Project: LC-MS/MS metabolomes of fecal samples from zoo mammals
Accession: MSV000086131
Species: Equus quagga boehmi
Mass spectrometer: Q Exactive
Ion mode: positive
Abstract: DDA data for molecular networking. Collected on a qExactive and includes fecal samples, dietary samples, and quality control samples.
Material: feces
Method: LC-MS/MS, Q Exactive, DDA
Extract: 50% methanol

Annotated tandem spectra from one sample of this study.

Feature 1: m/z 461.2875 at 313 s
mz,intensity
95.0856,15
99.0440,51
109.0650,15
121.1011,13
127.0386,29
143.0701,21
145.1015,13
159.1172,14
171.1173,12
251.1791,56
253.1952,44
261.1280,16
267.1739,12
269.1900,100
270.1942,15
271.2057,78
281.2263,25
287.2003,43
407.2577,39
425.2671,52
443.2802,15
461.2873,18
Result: The ion is C27H41O6+. Confidence 0.93.
Assigned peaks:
- 461.2873 C27H41O6+ precursor
- 443.2802 C27H39O5+ (H2O lost)
- 425.2671 C27H37O4+ (2 H2O lost)
- 407.2577 C27H35O3+ (3 H2O lost)
- 287.2003 C19H27O2+
- 281.2263 C21H29+
- 271.2057 C19H27O+
- 269.1900 C19H25O+
- 267.1739 C19H23O+
- 253.1952 C19H25+
- 251.1791 C19H23+
- 171.1173 C13H15+
- 159.1172 C12H15+
- 145.1015 C11H13+
- 143.0701 C7H11O3+
- 127.0386 C6H7O3+
- 121.1011 C9H13+
- 109.0650 C7H9O+
- 99.0440 C5H7O2+
- 95.0856 C7H11+

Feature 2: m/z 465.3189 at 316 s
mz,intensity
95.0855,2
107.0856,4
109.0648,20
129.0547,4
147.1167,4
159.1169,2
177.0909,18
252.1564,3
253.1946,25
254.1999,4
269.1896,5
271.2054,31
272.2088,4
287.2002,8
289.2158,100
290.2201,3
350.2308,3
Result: The ion is C27H45O6+. Confidence 1.00.
Assigned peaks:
- 289.2158 C19H29O2+
- 287.2002 C19H27O2+
- 271.2054 C19H27O+
- 253.1946 C19H25+
- 177.0909 C11H13O2+
- 129.0547 C6H9O3+
- 109.0648 C7H9O+
- 107.0856 C8H11+

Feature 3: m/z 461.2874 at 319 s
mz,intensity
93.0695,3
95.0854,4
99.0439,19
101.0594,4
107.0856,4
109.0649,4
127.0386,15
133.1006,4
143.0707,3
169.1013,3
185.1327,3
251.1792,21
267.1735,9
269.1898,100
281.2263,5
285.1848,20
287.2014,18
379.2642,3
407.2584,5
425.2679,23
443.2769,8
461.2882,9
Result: The ion is C27H41O6+. Confidence 0.96.
Assigned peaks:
- 461.2882 C27H41O6+ precursor
- 425.2679 C27H37O4+ (2 H2O lost)
- 407.2584 C27H35O3+ (3 H2O lost)
- 287.2014 C19H27O2+
- 285.1848 C19H25O2+
- 281.2263 C21H29+
- 269.1898 C19H25O+
- 267.1735 C19H23O+
- 251.1792 C19H23+
- 127.0386 C6H7O3+
- 99.0439 C5H7O2+
- 95.0854 C7H11+
